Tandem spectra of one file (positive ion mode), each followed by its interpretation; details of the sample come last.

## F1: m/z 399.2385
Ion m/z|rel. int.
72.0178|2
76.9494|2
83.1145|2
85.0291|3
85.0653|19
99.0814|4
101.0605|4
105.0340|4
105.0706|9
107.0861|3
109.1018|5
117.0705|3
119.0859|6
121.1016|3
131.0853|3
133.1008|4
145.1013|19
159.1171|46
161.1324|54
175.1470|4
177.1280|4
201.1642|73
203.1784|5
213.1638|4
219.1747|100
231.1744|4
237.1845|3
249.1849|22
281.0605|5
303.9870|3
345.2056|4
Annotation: Ion C21H35O7+, likely [M+H]+ of C21H34O7; structure open. Class: Prenol lipids. It comes off at 514 s.
Assigned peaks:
249.1849 = C16H25O2+
231.1744 = C16H23O+
219.1747 = C15H23O+
213.1638 = C16H21+
201.1642 = C15H21+
177.1280 = C12H17O+
161.1324 = C12H17+
159.1171 = C12H15+
145.1013 = C11H13+
119.0859 = C9H11+
109.1018 = C8H13+
105.0706 = C8H9+
105.0340 = C7H5O+
85.0653 = C5H9O+

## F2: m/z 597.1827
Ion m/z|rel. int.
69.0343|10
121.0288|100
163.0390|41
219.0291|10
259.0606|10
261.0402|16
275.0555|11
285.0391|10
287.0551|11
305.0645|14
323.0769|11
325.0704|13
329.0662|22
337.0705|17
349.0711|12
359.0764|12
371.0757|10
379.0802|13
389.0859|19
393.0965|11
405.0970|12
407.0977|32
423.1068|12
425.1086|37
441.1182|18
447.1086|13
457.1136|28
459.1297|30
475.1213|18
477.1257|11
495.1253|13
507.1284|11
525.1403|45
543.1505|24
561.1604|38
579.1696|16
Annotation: Ion C27H33O15+, likely [M+H]+ of C27H32O15; structure open. It comes off at 515 s.
Assigned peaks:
561.1604 = C27H29O13+ loss of 2 H2O
543.1505 = C27H27O12+ loss of 3 H2O
525.1403 = C27H25O11+ loss of H8O4
507.1284 = C27H23O10+ loss of H10O5
477.1257 = C19H25O14+
459.1297 = C23H23O10+
447.1086 = C25H19O8+
425.1086 = C19H21O11+
407.0977 = C19H19O10+
359.0764 = C18H15O8+
329.0662 = C17H13O7+
325.0704 = C18H13O6+
323.0769 = C15H15O8+
287.0551 = C15H11O6+
285.0391 = C15H9O6+
275.0555 = C14H11O6+
261.0402 = C13H9O6+
259.0606 = C14H11O5+
219.0291 = C11H7O5+
163.0390 = C9H7O3+
121.0288 = C7H5O2+
69.0343 = C4H5O+

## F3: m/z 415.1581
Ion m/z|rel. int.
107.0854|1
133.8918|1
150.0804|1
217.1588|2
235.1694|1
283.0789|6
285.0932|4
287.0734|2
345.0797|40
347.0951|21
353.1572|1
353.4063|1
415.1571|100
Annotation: Ion C17H28NaO10+, likely [M+Na]+ of C17H28O10; structure open. It comes off at 515 s.
Structure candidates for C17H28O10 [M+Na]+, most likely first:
C=CC(C)(C)OC1OC(COC(=O)CC(C)(O)CC(=O)O)C(O)C(O)C1O (in silico): 0.14
CC(C)=CCOC1OC(COC(=O)CC(C)(O)CC(=O)O)C(O)C(O)C1O (in silico): 0.04
something else: 0.82
Assigned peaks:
415.1571 = C17H28NaO10+ precursor
347.0951 = C12H20NaO10+ loss of C5H8
345.0797 = C12H18NaO10+ loss of C5H10
287.0734 = C10H16NaO8+
283.0789 = C11H16NaO7+

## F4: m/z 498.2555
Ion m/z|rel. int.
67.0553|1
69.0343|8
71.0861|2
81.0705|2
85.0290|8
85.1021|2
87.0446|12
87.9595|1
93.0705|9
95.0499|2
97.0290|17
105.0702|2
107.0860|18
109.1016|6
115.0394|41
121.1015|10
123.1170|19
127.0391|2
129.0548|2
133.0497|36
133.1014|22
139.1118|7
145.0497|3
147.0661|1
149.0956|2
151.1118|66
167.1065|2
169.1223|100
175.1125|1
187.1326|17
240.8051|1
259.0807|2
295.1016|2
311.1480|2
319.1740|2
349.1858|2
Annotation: Ion C21H40NO12+, likely [M+NH4]+ of C21H36O12; structure open. It comes off at 516 s.
Assigned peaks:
187.1326 = C10H19O3+
169.1223 = C10H17O2+
151.1118 = C10H15O+
139.1118 = C9H15O+
133.1014 = C10H13+
133.0497 = C5H9O4+
123.1170 = C9H15+
121.1015 = C9H13+
115.0394 = C5H7O3+
109.1016 = C8H13+
107.0860 = C8H11+
97.0290 = C5H5O2+
93.0705 = C7H9+
87.0446 = C4H7O2+
85.0290 = C4H5O2+
69.0343 = C4H5O+

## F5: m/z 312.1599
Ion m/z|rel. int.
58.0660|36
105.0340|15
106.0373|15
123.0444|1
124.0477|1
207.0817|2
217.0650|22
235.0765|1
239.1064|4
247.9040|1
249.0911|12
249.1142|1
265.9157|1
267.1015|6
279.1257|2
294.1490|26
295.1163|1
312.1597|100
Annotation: Composition C19H22NO3+; not identified further. It comes off at 517 s.
Assigned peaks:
312.1597 = C19H22NO3+ precursor
294.1490 = C19H20NO2+ loss of H2O
267.1015 = C17H15O3+ loss of C2H7N
249.0911 = C17H13O2+ loss of C2H9NO
239.1064 = C16H15O2+ loss of C3H7NO
217.0650 = C16H9O+ loss of C3H13NO2
207.0817 = C15H11O+
105.0340 = C7H5O+
58.0660 = C3H8N+

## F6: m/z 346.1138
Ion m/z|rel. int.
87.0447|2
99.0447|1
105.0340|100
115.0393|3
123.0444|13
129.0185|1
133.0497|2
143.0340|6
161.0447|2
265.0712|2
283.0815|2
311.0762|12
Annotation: Composition C14H20NO9+; not identified further. It comes off at 519 s.
Assigned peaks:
311.0762 = C14H15O8+ loss of H2O + NH3
143.0340 = C6H7O4+
123.0444 = C7H7O2+
105.0340 = C7H5O+

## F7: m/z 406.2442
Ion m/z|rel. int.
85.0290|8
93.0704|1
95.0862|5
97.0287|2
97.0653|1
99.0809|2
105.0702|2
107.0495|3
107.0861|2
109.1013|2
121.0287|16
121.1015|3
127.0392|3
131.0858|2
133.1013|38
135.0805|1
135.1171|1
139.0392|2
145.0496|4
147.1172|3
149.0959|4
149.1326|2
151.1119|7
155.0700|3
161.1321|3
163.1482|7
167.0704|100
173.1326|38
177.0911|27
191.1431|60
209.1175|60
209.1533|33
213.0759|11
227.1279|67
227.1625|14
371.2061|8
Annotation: Ion C19H36NO8+, likely [M+NH4]+ of C19H32O8; structure open. It comes off at 520 s.
Assigned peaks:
371.2061 = C19H31O7+ loss of H2O + NH3
227.1279 = C12H19O4+
213.0759 = C10H13O5+
209.1533 = C13H21O2+
209.1175 = C12H17O3+
191.1431 = C13H19O+
177.0911 = C11H13O2+
173.1326 = C13H17+
167.0704 = C9H11O3+
163.1482 = C12H19+
151.1119 = C10H15O+
145.0496 = C6H9O4+
133.1013 = C10H13+
121.0287 = C7H5O2+
95.0862 = C7H11+
85.0290 = C4H5O2+

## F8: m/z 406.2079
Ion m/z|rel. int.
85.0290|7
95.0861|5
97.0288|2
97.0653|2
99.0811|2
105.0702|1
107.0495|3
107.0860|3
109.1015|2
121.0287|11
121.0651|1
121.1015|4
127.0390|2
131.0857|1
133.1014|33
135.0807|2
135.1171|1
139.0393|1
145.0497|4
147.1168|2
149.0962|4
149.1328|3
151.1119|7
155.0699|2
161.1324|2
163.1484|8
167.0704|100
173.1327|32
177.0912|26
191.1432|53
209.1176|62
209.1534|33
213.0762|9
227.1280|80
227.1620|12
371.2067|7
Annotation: Ion C18H32NO9+, likely [M+NH4]+ of C18H28O9; structure open. It comes off at 520 s.
Assigned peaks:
227.1280 = C12H19O4+
213.0762 = C10H13O5+
209.1534 = C13H21O2+
209.1176 = C12H17O3+
191.1432 = C13H19O+
177.0912 = C11H13O2+
173.1327 = C13H17+
167.0704 = C9H11O3+
163.1484 = C12H19+
151.1119 = C10H15O+
149.0962 = C10H13O+
133.1014 = C10H13+
121.0287 = C7H5O2+
95.0861 = C7H11+
85.0290 = C4H5O2+

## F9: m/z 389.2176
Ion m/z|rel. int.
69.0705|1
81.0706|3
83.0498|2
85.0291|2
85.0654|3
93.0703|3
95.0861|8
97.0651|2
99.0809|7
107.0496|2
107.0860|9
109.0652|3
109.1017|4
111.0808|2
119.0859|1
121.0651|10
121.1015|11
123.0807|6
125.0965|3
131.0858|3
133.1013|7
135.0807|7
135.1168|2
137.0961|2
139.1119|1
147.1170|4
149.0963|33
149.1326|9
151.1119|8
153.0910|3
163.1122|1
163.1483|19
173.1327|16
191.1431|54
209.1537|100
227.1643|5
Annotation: Ion C19H33O8+, likely [M+H]+ of C19H32O8; structure open. Class: Fatty Acyls. It comes off at 522 s.
Assigned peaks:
227.1643 = C13H23O3+
209.1537 = C13H21O2+
191.1431 = C13H19O+
173.1327 = C13H17+
163.1483 = C12H19+
151.1119 = C10H15O+
149.1326 = C11H17+
149.0963 = C10H13O+
147.1170 = C11H15+
135.0807 = C9H11O+
133.1013 = C10H13+
123.0807 = C8H11O+
121.1015 = C9H13+
121.0651 = C8H9O+
107.0860 = C8H11+
99.0809 = C6H11O+
95.0861 = C7H11+

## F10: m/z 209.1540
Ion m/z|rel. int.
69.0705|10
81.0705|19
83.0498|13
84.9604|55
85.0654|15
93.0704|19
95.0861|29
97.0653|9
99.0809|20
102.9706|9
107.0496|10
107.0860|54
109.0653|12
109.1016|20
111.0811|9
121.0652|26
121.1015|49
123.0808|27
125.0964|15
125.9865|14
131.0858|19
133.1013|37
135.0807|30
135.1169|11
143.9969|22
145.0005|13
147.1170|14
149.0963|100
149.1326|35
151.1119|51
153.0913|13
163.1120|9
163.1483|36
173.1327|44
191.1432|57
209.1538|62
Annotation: Composition C13H21O2+; not identified further. May be an in-source fragment of F7. It comes off at 522 s.
Assigned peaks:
209.1538 = C13H21O2+ precursor
191.1432 = C13H19O+ loss of H2O
173.1327 = C13H17+ loss of 2 H2O
163.1483 = C12H19+ loss of CH2O2
163.1120 = C11H15O+ loss of C2H6O
153.0913 = C9H13O2+ loss of C4H8
151.1119 = C10H15O+ loss of C3H6O
149.1326 = C11H17+ loss of C2H4O2
149.0963 = C10H13O+ loss of C3H8O
147.1170 = C11H15+ loss of C2H6O2
135.1169 = C10H15+ loss of C3H6O2
135.0807 = C9H11O+ loss of C4H10O
133.1013 = C10H13+ loss of C3H8O2
131.0858 = C10H11+ loss of C3H10O2
125.0964 = C8H13O+ loss of C5H8O
123.0808 = C8H11O+ loss of C5H10O
121.1015 = C9H13+ loss of C4H8O2
121.0652 = C8H9O+ loss of C5H12O
111.0811 = C7H11O+ loss of C6H10O
109.1016 = C8H13+
109.0653 = C7H9O+
107.0860 = C8H11+
107.0496 = C7H7O+
99.0809 = C6H11O+
97.0653 = C6H9O+
95.0861 = C7H11+
93.0704 = C7H9+
85.0654 = C5H9O+
83.0498 = C5H7O+
81.0705 = C6H9+
69.0705 = C5H9+

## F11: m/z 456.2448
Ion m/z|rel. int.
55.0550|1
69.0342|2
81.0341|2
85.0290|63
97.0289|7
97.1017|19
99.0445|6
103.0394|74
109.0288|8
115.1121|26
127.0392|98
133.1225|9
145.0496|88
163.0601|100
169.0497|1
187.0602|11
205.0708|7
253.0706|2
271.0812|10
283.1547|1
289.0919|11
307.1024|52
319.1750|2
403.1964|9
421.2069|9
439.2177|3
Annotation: Ion C19H38NO11+, likely [M+NH4]+ of C19H34O11; structure open. Class: Saccharolipids. It comes off at 525 s.
Assigned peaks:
421.2069 = C19H33O10+ loss of H2O + NH3
403.1964 = C19H31O9+ loss of 2 H2O + NH3
205.0708 = C8H13O6+
187.0602 = C8H11O5+
163.0601 = C6H11O5+
145.0496 = C6H9O4+
133.1225 = C7H17O2+
127.0392 = C6H7O3+
115.1121 = C7H15O+
109.0288 = C6H5O2+
103.0394 = C4H7O3+
99.0445 = C5H7O2+
97.1017 = C7H13+
97.0289 = C5H5O2+
85.0290 = C4H5O2+

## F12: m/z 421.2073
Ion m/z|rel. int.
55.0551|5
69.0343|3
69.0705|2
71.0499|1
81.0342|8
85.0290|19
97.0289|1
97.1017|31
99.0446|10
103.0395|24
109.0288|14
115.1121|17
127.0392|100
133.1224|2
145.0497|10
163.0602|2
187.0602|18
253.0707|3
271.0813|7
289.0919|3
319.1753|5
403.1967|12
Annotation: Composition C19H33O10+; not identified further. It comes off at 526 s.
Assigned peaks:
403.1967 = C19H31O9+ loss of H2O
319.1753 = C15H27O7+
187.0602 = C8H11O5+
145.0497 = C6H9O4+
127.0392 = C6H7O3+
115.1121 = C7H15O+
109.0288 = C6H5O2+
103.0395 = C4H7O3+
99.0446 = C5H7O2+
97.1017 = C7H13+
85.0290 = C4H5O2+
81.0342 = C5H5O+
55.0551 = C4H7+

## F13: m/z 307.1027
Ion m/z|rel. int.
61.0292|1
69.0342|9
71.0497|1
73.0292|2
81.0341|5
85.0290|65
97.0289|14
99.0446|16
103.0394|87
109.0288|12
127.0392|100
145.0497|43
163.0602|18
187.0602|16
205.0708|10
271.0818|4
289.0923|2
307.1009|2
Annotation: Composition C12H19O9+; not identified further. It comes off at 526 s.
Assigned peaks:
307.1009 = C12H19O9+ precursor
205.0708 = C8H13O6+
187.0602 = C8H11O5+
163.0602 = C6H11O5+
145.0497 = C6H9O4+
127.0392 = C6H7O3+
109.0288 = C6H5O2+
103.0394 = C4H7O3+
99.0446 = C5H7O2+
97.0289 = C5H5O2+
85.0290 = C4H5O2+
81.0341 = C5H5O+
69.0342 = C4H5O+

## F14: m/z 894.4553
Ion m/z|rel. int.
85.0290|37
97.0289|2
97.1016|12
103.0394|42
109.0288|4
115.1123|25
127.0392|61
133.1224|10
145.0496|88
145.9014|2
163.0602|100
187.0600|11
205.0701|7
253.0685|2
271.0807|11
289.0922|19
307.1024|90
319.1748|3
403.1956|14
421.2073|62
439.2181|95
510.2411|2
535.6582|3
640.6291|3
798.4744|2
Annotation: Composition C38H72NO22+; not identified further. Class: Saccharolipids. Another ion of the same compound would help confirm this. It comes off at 527 s.
Assigned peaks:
439.2181 = C19H35O11+
421.2073 = C19H33O10+
307.1024 = C12H19O9+
289.0922 = C12H17O8+
187.0600 = C8H11O5+
163.0602 = C6H11O5+
145.0496 = C6H9O4+
133.1224 = C7H17O2+
127.0392 = C6H7O3+
115.1123 = C7H15O+
109.0288 = C6H5O2+
103.0394 = C4H7O3+
97.1016 = C7H13+
85.0290 = C4H5O2+

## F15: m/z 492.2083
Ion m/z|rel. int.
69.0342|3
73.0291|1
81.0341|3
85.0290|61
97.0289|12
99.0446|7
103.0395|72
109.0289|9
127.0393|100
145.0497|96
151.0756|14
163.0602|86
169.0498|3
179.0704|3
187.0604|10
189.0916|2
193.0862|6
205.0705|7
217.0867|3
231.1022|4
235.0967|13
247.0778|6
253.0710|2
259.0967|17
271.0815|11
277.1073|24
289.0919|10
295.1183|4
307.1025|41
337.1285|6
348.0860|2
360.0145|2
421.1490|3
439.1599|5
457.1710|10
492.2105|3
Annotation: Ion C21H34NO12+, likely [M+NH4]+ of C21H30O12; structure open. It comes off at 528 s.
Assigned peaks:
492.2105 = C21H34NO12+ precursor
457.1710 = C21H29O11+ loss of H2O + NH3
439.1599 = C21H27O10+ loss of 2 H2O + NH3
307.1025 = C12H19O9+
289.0919 = C12H17O8+
271.0815 = C12H15O7+
259.0967 = C15H15O4+
235.0967 = C13H15O4+
205.0705 = C8H13O6+
193.0862 = C11H13O3+
187.0604 = C8H11O5+
163.0602 = C6H11O5+
151.0756 = C9H11O2+
145.0497 = C6H9O4+
127.0393 = C6H7O3+
109.0289 = C6H5O2+
103.0395 = C4H7O3+
99.0446 = C5H7O2+
97.0289 = C5H5O2+
85.0290 = C4H5O2+

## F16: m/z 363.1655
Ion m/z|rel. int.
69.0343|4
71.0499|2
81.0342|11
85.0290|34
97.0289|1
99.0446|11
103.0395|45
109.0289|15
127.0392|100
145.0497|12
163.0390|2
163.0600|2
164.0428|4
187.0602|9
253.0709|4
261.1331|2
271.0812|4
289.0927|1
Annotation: Composition C16H27O9+; not identified further. It comes off at 529 s.
Assigned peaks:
187.0602 = C8H11O5+
145.0497 = C6H9O4+
127.0392 = C6H7O3+
109.0289 = C6H5O2+
103.0395 = C4H7O3+
99.0446 = C5H7O2+
85.0290 = C4H5O2+
81.0342 = C5H5O+
69.0343 = C4H5O+

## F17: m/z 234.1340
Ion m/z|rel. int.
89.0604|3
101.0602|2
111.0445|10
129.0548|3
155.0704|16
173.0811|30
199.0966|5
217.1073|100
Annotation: Composition C10H20NO5+; not identified further. It comes off at 529 s.
Assigned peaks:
217.1073 = C10H17O5+ loss of NH3
199.0966 = C10H15O4+ loss of H2O + NH3
173.0811 = C8H13O4+ loss of C2H7NO
155.0704 = C8H11O3+ loss of C2H9NO2
111.0445 = C6H7O2+

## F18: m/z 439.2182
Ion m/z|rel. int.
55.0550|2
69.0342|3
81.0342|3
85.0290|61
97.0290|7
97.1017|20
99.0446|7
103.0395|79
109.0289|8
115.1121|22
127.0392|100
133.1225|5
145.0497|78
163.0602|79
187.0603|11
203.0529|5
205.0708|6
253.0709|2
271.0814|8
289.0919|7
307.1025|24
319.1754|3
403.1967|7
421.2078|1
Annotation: Composition C19H35O11+; not identified further. Co-elutes with F14, which gives this ion as a fragment: possibly formed in the source. It comes off at 530 s.
Assigned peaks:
403.1967 = C19H31O9+ loss of 2 H2O
307.1025 = C12H19O9+
205.0708 = C8H13O6+
187.0603 = C8H11O5+
163.0602 = C6H11O5+
145.0497 = C6H9O4+
133.1225 = C7H17O2+
127.0392 = C6H7O3+
115.1121 = C7H15O+
109.0289 = C6H5O2+
103.0395 = C4H7O3+
99.0446 = C5H7O2+
97.1017 = C7H13+
97.0290 = C5H5O2+
85.0290 = C4H5O2+

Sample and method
Source: Piper nigrum
Mass spectrometer: Q Exactive
Material: leaf
Project: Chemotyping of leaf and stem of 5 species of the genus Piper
